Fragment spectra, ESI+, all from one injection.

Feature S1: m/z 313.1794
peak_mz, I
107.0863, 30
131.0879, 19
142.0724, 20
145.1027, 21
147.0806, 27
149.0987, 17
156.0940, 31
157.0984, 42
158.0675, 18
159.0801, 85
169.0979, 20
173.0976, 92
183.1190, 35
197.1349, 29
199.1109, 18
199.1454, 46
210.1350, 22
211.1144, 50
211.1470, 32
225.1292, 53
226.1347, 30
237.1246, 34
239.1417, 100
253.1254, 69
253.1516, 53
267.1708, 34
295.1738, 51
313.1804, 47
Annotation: The ion is C20H25O3+. (p = 0.95). It comes off at 583 s.
Annotated peaks: 107.0863 C8H11+; 145.1027 C11H13+; 147.0806 C10H11O+; 159.0801 C11H11O+; 173.0976 C12H13O+; 199.1109 C14H15O+; 199.1454 C15H19+; 211.1470 C16H19+; 225.1292 C16H17O+ (loss of C4H8O2); 237.1246 C17H17O+ (loss of C3H8O2); 239.1417 C17H19O+ (loss of C3H6O2); 267.1708 C19H23O+ (loss of CH2O2); 313.1804 C20H25O3+ (precursor)

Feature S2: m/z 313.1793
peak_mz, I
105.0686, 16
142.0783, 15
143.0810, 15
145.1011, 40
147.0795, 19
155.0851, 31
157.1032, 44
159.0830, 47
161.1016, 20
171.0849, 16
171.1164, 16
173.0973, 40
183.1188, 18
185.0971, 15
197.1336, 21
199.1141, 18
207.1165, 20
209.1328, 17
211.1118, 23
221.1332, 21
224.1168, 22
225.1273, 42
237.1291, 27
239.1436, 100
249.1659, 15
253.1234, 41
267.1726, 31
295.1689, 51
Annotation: The ion is C20H25O3+. (p = 1.00). It comes off at 585 s.
Annotated peaks: 105.0686 C8H9+; 145.1011 C11H13+; 147.0795 C10H11O+; 155.0851 C12H11+; 171.1164 C13H15+; 173.0973 C12H13O+; 185.0971 C13H13O+; 197.1336 C15H17+; 207.1165 C16H15+; 209.1328 C16H17+; 211.1118 C15H15O+; 221.1332 C17H17+ (loss of C3H8O3); 225.1273 C16H17O+ (loss of C4H8O2); 237.1291 C17H17O+ (loss of C3H8O2); 239.1436 C17H19O+ (loss of C3H6O2); 249.1659 C19H21+ (loss of CH2O2 + H2O); 253.1234 C17H17O2+ (loss of C3H8O); 267.1726 C19H23O+ (loss of CH2O2); 295.1689 C20H23O2+ (loss of H2O)

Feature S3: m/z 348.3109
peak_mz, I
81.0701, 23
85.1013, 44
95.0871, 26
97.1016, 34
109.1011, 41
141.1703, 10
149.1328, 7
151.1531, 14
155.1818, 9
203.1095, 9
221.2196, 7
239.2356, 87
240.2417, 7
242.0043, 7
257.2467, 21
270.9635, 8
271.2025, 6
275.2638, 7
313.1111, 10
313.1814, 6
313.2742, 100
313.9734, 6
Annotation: Level 3: C19H38O4 | [M+NH4]+ | MG 16:0 or isomer. (monoacylglycerol). It comes off at 612 s.
Annotated peaks: 81.0701 C6H9+; 85.1013 C6H13+; 95.0871 C7H11+; 97.1016 C7H13+; 109.1011 C8H13+; 239.2356 C16H31O+; 257.2467 C16H33O2+ (loss of C3H9NO2); 313.2742 C19H37O3+ (loss of H2O + NH3)

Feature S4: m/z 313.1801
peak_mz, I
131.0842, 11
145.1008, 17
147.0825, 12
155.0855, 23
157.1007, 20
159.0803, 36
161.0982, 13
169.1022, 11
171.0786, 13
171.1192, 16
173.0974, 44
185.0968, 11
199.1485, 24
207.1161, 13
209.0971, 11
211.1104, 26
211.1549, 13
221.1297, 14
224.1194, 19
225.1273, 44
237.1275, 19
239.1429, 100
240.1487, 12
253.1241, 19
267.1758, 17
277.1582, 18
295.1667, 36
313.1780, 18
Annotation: The ion is C20H25O3+. (p = 1.00). It comes off at 645 s.
Annotated peaks: 131.0842 C10H11+; 145.1008 C11H13+; 155.0855 C12H11+; 157.1007 C12H13+; 159.0803 C11H11O+; 169.1022 C13H13+; 171.0786 C12H11O+; 173.0974 C12H13O+; 185.0968 C13H13O+; 199.1485 C15H19+; 207.1161 C16H15+; 209.0971 C15H13O+; 211.1104 C15H15O+; 221.1297 C17H17+ (loss of C3H8O3); 225.1273 C16H17O+ (loss of C4H8O2); 237.1275 C17H17O+ (loss of C3H8O2); 239.1429 C17H19O+ (loss of C3H6O2); 253.1241 C17H17O2+ (loss of C3H8O); 267.1758 C19H23O+ (loss of CH2O2); 277.1582 C20H21O+ (loss of 2 H2O); 295.1667 C20H23O2+ (loss of H2O); 313.1780 C20H25O3+ (precursor)

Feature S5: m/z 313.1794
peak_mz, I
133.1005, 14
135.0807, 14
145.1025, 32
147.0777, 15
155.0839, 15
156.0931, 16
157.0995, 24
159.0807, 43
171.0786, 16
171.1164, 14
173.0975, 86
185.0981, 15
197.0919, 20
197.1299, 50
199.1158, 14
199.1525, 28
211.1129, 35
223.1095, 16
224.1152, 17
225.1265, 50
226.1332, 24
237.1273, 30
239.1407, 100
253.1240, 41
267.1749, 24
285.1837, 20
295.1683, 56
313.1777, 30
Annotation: The ion is C20H25O3+. (p = 1.00). It comes off at 584 s.
Annotated peaks: 133.1005 C10H13+; 135.0807 C9H11O+; 145.1025 C11H13+; 155.0839 C12H11+; 157.0995 C12H13+; 159.0807 C11H11O+; 171.0786 C12H11O+; 171.1164 C13H15+; 173.0975 C12H13O+; 197.1299 C15H17+; 211.1129 C15H15O+; 223.1095 C16H15O+ (loss of C4H10O2); 225.1265 C16H17O+ (loss of C4H8O2); 237.1273 C17H17O+ (loss of C3H8O2); 239.1407 C17H19O+ (loss of C3H6O2); 253.1240 C17H17O2+ (loss of C3H8O); 267.1749 C19H23O+ (loss of CH2O2); 285.1837 C19H25O2+ (loss of CO); 295.1683 C20H23O2+ (loss of H2O); 313.1777 C20H25O3+ (precursor)

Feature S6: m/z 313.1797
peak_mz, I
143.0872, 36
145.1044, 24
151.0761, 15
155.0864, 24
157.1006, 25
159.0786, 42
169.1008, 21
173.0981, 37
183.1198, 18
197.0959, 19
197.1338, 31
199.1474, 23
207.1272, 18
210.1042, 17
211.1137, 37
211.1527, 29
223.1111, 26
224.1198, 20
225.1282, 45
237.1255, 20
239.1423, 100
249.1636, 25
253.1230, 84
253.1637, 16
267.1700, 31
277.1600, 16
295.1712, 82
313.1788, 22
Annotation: The ion is C20H25O3+. (p = 1.00). It comes off at 587 s.
Annotated peaks: 151.0761 C9H11O2+; 155.0864 C12H11+; 157.1006 C12H13+; 159.0786 C11H11O+; 169.1008 C13H13+; 197.0959 C14H13O+; 197.1338 C15H17+; 199.1474 C15H19+; 211.1137 C15H15O+; 223.1111 C16H15O+ (loss of C4H10O2); 225.1282 C16H17O+ (loss of C4H8O2); 237.1255 C17H17O+ (loss of C3H8O2); 239.1423 C17H19O+ (loss of C3H6O2); 249.1636 C19H21+ (loss of CH2O2 + H2O); 253.1230 C17H17O2+ (loss of C3H8O); 277.1600 C20H21O+ (loss of 2 H2O); 295.1712 C20H23O2+ (loss of H2O); 313.1788 C20H25O3+ (precursor)

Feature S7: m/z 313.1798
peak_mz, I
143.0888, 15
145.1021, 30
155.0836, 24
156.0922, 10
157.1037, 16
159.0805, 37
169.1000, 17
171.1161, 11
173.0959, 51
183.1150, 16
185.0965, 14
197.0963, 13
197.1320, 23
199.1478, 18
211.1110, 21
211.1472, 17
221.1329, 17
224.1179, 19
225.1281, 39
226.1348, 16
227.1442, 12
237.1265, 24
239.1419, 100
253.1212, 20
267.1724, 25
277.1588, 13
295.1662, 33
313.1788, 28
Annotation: The ion is C20H25O3+. (p = 1.00). It comes off at 647 s.
Annotated peaks: 145.1021 C11H13+; 155.0836 C12H11+; 159.0805 C11H11O+; 169.1000 C13H13+; 171.1161 C13H15+; 173.0959 C12H13O+; 183.1150 C14H15+; 185.0965 C13H13O+; 197.0963 C14H13O+; 197.1320 C15H17+; 199.1478 C15H19+; 211.1110 C15H15O+; 211.1472 C16H19+; 221.1329 C17H17+ (loss of C3H8O3); 225.1281 C16H17O+ (loss of C4H8O2); 227.1442 C16H19O+ (loss of C4H6O2); 237.1265 C17H17O+ (loss of C3H8O2); 239.1419 C17H19O+ (loss of C3H6O2); 253.1212 C17H17O2+ (loss of C3H8O); 267.1724 C19H23O+ (loss of CH2O2); 277.1588 C20H21O+ (loss of 2 H2O); 295.1662 C20H23O2+ (loss of H2O); 313.1788 C20H25O3+ (precursor)

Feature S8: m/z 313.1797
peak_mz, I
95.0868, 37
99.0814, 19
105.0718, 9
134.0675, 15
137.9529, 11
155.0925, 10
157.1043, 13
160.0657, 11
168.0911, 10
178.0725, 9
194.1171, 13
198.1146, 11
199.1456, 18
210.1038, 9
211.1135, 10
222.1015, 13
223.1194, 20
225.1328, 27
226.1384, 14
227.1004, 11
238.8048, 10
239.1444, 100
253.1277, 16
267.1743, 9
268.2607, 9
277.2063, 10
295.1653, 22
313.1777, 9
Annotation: The ion is C20H25O3+. (p = 0.92). It comes off at 602 s.
Annotated peaks: 95.0868 C7H11+; 99.0814 C6H11O+; 199.1456 C15H19+; 211.1135 C15H15O+; 239.1444 C17H19O+ (loss of C3H6O2); 267.1743 C19H23O+ (loss of CH2O2); 295.1653 C20H23O2+ (loss of H2O); 313.1777 C20H25O3+ (precursor)

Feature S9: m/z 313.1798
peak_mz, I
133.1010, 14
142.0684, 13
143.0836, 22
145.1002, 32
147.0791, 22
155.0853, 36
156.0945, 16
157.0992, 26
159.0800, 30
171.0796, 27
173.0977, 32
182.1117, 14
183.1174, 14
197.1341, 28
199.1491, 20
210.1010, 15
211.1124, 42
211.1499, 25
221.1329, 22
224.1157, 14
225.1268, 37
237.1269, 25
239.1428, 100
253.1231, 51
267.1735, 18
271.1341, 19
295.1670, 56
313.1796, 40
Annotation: The ion is C20H25O3+. (p = 1.00). It comes off at 586 s.
Annotated peaks: 133.1010 C10H13+; 143.0836 C11H11+; 145.1002 C11H13+; 147.0791 C10H11O+; 155.0853 C12H11+; 157.0992 C12H13+; 159.0800 C11H11O+; 171.0796 C12H11O+; 173.0977 C12H13O+; 183.1174 C14H15+; 197.1341 C15H17+; 199.1491 C15H19+; 211.1124 C15H15O+; 211.1499 C16H19+; 221.1329 C17H17+ (loss of C3H8O3); 225.1268 C16H17O+ (loss of C4H8O2); 237.1269 C17H17O+ (loss of C3H8O2); 239.1428 C17H19O+ (loss of C3H6O2); 253.1231 C17H17O2+ (loss of C3H8O); 267.1735 C19H23O+ (loss of CH2O2); 271.1341 C17H19O3+ (loss of C3H6); 295.1670 C20H23O2+ (loss of H2O); 313.1796 C20H25O3+ (precursor)

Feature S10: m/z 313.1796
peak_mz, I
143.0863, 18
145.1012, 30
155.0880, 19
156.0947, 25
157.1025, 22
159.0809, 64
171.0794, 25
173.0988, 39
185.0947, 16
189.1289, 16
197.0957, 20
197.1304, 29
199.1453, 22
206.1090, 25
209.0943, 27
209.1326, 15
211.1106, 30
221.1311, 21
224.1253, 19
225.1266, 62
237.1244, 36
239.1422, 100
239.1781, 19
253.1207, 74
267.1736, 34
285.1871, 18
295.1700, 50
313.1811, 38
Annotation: The ion is C20H25O3+. (p = 1.00). It comes off at 586 s.
Annotated peaks: 143.0863 C11H11+; 145.1012 C11H13+; 157.1025 C12H13+; 159.0809 C11H11O+; 171.0794 C12H11O+; 185.0947 C13H13O+; 189.1289 C13H17O+; 197.0957 C14H13O+; 197.1304 C15H17+; 209.0943 C15H13O+; 209.1326 C16H17+; 211.1106 C15H15O+; 221.1311 C17H17+ (loss of C3H8O3); 225.1266 C16H17O+ (loss of C4H8O2); 237.1244 C17H17O+ (loss of C3H8O2); 239.1422 C17H19O+ (loss of C3H6O2); 239.1781 C18H23+ (loss of C2H2O3); 253.1207 C17H17O2+ (loss of C3H8O); 267.1736 C19H23O+ (loss of CH2O2); 285.1871 C19H25O2+ (loss of CO); 295.1700 C20H23O2+ (loss of H2O); 313.1811 C20H25O3+ (precursor)

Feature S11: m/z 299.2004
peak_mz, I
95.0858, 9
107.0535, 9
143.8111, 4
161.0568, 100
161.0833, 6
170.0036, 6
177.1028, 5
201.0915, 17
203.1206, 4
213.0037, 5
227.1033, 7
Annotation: No annotation. It comes off at 598 s.

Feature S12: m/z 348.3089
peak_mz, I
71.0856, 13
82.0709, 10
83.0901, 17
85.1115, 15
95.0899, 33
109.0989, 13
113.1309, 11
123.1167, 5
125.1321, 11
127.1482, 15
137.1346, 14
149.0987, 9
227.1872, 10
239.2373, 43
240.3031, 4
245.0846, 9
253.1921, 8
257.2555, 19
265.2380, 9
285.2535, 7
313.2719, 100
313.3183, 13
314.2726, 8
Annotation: The ion is C19H42NO4+. Likely class: Glycerolipids. (p = 0.94). It comes off at 617 s.
Annotated peaks: 71.0856 C5H11+; 113.1309 C8H17+; 123.1167 C9H15+; 125.1321 C9H17+; 127.1482 C9H19+; 239.2373 C16H31O+; 313.2719 C19H37O3+ (loss of H2O + NH3)

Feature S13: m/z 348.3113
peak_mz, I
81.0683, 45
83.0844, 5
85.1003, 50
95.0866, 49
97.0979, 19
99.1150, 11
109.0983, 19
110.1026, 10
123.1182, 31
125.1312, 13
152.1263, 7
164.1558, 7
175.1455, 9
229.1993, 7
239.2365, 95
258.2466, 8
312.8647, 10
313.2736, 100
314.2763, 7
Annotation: C19H38O4, [M+NH4]+: MG 16:0 or an isomer (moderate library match). Class: monoacylglycerol. It comes off at 612 s.
Annotated peaks: 81.0683 C6H9+; 83.0844 C6H11+; 85.1003 C6H13+; 95.0866 C7H11+; 123.1182 C9H15+; 239.2365 C16H31O+; 313.2736 C19H37O3+ (loss of H2O + NH3)

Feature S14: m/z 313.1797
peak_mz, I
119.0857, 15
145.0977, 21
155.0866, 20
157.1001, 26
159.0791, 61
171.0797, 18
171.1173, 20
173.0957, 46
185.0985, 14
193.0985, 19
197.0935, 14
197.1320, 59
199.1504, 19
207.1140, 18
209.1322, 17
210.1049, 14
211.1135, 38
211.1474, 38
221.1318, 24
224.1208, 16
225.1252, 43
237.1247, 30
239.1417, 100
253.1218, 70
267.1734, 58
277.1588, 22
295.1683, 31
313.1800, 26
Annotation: The ion is C20H25O3+. (p = 1.00). It comes off at 587 s.
Annotated peaks: 119.0857 C9H11+; 155.0866 C12H11+; 157.1001 C12H13+; 159.0791 C11H11O+; 171.0797 C12H11O+; 171.1173 C13H15+; 173.0957 C12H13O+; 193.0985 C15H13+; 197.0935 C14H13O+; 197.1320 C15H17+; 207.1140 C16H15+; 209.1322 C16H17+; 211.1135 C15H15O+; 211.1474 C16H19+; 221.1318 C17H17+ (loss of C3H8O3); 225.1252 C16H17O+ (loss of C4H8O2); 237.1247 C17H17O+ (loss of C3H8O2); 239.1417 C17H19O+ (loss of C3H6O2); 253.1218 C17H17O2+ (loss of C3H8O); 267.1734 C19H23O+ (loss of CH2O2); 277.1588 C20H21O+ (loss of 2 H2O); 295.1683 C20H23O2+ (loss of H2O); 313.1800 C20H25O3+ (precursor)

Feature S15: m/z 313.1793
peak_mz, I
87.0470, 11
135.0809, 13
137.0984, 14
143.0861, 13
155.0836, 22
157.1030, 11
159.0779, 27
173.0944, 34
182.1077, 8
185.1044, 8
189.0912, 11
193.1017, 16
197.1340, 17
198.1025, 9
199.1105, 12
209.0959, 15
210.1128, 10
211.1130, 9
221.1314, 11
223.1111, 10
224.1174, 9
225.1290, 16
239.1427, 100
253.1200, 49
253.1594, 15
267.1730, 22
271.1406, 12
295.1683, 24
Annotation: The ion is C20H25O3+. (p = 0.99). It comes off at 528 s.
Annotated peaks: 135.0809 C9H11O+; 143.0861 C11H11+; 155.0836 C12H11+; 173.0944 C12H13O+; 189.0912 C12H13O2+; 193.1017 C15H13+; 197.1340 C15H17+; 199.1105 C14H15O+; 209.0959 C15H13O+; 211.1130 C15H15O+; 221.1314 C17H17+ (loss of C3H8O3); 223.1111 C16H15O+ (loss of C4H10O2); 225.1290 C16H17O+ (loss of C4H8O2); 239.1427 C17H19O+ (loss of C3H6O2); 253.1200 C17H17O2+ (loss of C3H8O); 253.1594 C18H21O+ (loss of C2H4O2); 267.1730 C19H23O+ (loss of CH2O2); 295.1683 C20H23O2+ (loss of H2O)

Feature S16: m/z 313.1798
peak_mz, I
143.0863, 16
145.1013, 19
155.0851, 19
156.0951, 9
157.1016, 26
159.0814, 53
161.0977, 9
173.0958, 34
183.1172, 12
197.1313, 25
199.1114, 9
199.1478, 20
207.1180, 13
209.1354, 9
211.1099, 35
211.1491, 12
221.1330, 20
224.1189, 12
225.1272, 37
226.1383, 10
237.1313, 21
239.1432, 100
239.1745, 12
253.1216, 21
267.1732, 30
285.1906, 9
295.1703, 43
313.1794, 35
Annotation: The ion is C20H25O3+. (p = 1.00). It comes off at 646 s.
Annotated peaks: 143.0863 C11H11+; 145.1013 C11H13+; 155.0851 C12H11+; 157.1016 C12H13+; 159.0814 C11H11O+; 173.0958 C12H13O+; 183.1172 C14H15+; 197.1313 C15H17+; 199.1114 C14H15O+; 199.1478 C15H19+; 207.1180 C16H15+; 211.1099 C15H15O+; 211.1491 C16H19+; 221.1330 C17H17+ (loss of C3H8O3); 225.1272 C16H17O+ (loss of C4H8O2); 239.1432 C17H19O+ (loss of C3H6O2); 253.1216 C17H17O2+ (loss of C3H8O); 267.1732 C19H23O+ (loss of CH2O2); 295.1703 C20H23O2+ (loss of H2O); 313.1794 C20H25O3+ (precursor)

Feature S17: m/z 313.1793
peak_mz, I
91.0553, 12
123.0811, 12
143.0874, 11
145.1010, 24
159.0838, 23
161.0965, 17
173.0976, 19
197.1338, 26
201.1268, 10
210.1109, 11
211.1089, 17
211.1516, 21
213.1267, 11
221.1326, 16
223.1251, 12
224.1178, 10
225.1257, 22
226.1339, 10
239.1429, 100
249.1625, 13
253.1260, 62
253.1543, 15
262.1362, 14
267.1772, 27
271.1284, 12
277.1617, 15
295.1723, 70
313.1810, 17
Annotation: The ion is C20H25O3+. (p = 1.00). It comes off at 588 s.
Annotated peaks: 91.0553 C7H7+; 123.0811 C8H11O+; 145.1010 C11H13+; 161.0965 C11H13O+; 173.0976 C12H13O+; 197.1338 C15H17+; 201.1268 C14H17O+; 211.1089 C15H15O+; 213.1267 C15H17O+; 221.1326 C17H17+ (loss of C3H8O3); 225.1257 C16H17O+ (loss of C4H8O2); 239.1429 C17H19O+ (loss of C3H6O2); 249.1625 C19H21+ (loss of CH2O2 + H2O); 313.1810 C20H25O3+ (precursor)

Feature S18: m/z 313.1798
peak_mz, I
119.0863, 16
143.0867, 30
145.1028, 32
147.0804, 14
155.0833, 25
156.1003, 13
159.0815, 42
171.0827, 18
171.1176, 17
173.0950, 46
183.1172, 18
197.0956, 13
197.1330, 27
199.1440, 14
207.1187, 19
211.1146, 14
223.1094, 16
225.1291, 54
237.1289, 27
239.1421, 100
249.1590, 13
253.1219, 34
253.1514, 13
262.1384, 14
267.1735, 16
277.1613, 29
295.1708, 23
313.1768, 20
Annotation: The ion is C20H25O3+. (p = 1.00). It comes off at 644 s.
Annotated peaks: 119.0863 C9H11+; 143.0867 C11H11+; 145.1028 C11H13+; 147.0804 C10H11O+; 155.0833 C12H11+; 159.0815 C11H11O+; 171.1176 C13H15+; 173.0950 C12H13O+; 183.1172 C14H15+; 197.0956 C14H13O+; 197.1330 C15H17+; 207.1187 C16H15+; 223.1094 C16H15O+ (loss of C4H10O2); 225.1291 C16H17O+ (loss of C4H8O2); 237.1289 C17H17O+ (loss of C3H8O2); 239.1421 C17H19O+ (loss of C3H6O2); 253.1219 C17H17O2+ (loss of C3H8O); 267.1735 C19H23O+ (loss of CH2O2); 277.1613 C20H21O+ (loss of 2 H2O); 295.1708 C20H23O2+ (loss of H2O); 313.1768 C20H25O3+ (precursor)

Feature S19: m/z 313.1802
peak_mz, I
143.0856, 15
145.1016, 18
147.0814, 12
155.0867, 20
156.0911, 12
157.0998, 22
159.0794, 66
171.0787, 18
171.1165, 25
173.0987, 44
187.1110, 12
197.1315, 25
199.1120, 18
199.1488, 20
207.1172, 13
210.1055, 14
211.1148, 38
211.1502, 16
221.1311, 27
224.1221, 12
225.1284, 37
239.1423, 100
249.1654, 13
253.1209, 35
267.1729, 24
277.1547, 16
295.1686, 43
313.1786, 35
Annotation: The ion is C20H25O3+. (p = 1.00). It comes off at 647 s.
Annotated peaks: 143.0856 C11H11+; 145.1016 C11H13+; 147.0814 C10H11O+; 155.0867 C12H11+; 157.0998 C12H13+; 159.0794 C11H11O+; 171.0787 C12H11O+; 171.1165 C13H15+; 187.1110 C13H15O+; 197.1315 C15H17+; 199.1120 C14H15O+; 199.1488 C15H19+; 207.1172 C16H15+; 221.1311 C17H17+ (loss of C3H8O3); 225.1284 C16H17O+ (loss of C4H8O2); 239.1423 C17H19O+ (loss of C3H6O2); 249.1654 C19H21+ (loss of CH2O2 + H2O); 253.1209 C17H17O2+ (loss of C3H8O); 267.1729 C19H23O+ (loss of CH2O2); 295.1686 C20H23O2+ (loss of H2O); 313.1786 C20H25O3+ (precursor)

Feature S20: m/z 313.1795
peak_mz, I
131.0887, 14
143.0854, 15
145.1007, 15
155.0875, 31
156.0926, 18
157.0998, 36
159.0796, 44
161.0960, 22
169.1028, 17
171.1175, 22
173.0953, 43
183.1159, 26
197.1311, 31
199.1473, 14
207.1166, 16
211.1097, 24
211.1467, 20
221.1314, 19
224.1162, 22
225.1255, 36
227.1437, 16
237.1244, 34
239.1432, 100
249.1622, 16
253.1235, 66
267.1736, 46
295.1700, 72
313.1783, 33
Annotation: The ion is C20H25O3+. (p = 1.00). It comes off at 585 s.
Annotated peaks: 143.0854 C11H11+; 145.1007 C11H13+; 157.0998 C12H13+; 159.0796 C11H11O+; 161.0960 C11H13O+; 169.1028 C13H13+; 171.1175 C13H15+; 173.0953 C12H13O+; 183.1159 C14H15+; 197.1311 C15H17+; 199.1473 C15H19+; 207.1166 C16H15+; 211.1097 C15H15O+; 211.1467 C16H19+; 221.1314 C17H17+ (loss of C3H8O3); 225.1255 C16H17O+ (loss of C4H8O2); 227.1437 C16H19O+ (loss of C4H6O2); 237.1244 C17H17O+ (loss of C3H8O2); 239.1432 C17H19O+ (loss of C3H6O2); 249.1622 C19H21+ (loss of CH2O2 + H2O); 253.1235 C17H17O2+ (loss of C3H8O); 267.1736 C19H23O+ (loss of CH2O2); 295.1700 C20H23O2+ (loss of H2O); 313.1783 C20H25O3+ (precursor)

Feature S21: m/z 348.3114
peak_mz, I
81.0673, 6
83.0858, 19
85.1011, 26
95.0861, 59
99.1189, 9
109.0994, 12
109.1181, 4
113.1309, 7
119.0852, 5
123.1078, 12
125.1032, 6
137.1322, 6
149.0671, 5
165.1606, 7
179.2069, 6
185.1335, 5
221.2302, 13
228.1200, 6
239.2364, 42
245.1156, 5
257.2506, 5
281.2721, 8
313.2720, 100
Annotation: [M+NH4]+ of C19H38O4. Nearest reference: MG 16:0; the fit is partial. (monoacylglycerol). It comes off at 614 s.
Annotated peaks: 83.0858 C6H11+; 85.1011 C6H13+; 95.0861 C7H11+; 109.0994 C8H13+; 137.1322 C10H17+; 239.2364 C16H31O+; 313.2720 C19H37O3+ (loss of H2O + NH3)

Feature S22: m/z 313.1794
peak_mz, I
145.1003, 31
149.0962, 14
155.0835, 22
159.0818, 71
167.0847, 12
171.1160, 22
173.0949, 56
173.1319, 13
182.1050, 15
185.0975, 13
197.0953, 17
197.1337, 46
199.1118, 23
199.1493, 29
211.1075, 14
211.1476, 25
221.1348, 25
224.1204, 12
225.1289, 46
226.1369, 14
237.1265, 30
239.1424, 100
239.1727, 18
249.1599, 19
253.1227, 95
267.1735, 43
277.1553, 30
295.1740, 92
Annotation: The ion is C20H25O3+. (p = 1.00). It comes off at 588 s.
Annotated peaks: 145.1003 C11H13+; 149.0962 C10H13O+; 155.0835 C12H11+; 159.0818 C11H11O+; 167.0847 C13H11+; 171.1160 C13H15+; 173.0949 C12H13O+; 173.1319 C13H17+; 185.0975 C13H13O+; 197.0953 C14H13O+; 197.1337 C15H17+; 199.1118 C14H15O+; 199.1493 C15H19+; 211.1476 C16H19+; 225.1289 C16H17O+ (loss of C4H8O2); 237.1265 C17H17O+ (loss of C3H8O2); 239.1424 C17H19O+ (loss of C3H6O2); 253.1227 C17H17O2+ (loss of C3H8O); 267.1735 C19H23O+ (loss of CH2O2); 277.1553 C20H21O+ (loss of 2 H2O)

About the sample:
Sample origin: Euphorbia cyparissias
Acquired on: Maxis II q-TOF
Preparation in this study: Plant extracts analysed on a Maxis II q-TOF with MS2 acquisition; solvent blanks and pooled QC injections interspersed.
Title: Various plant parts
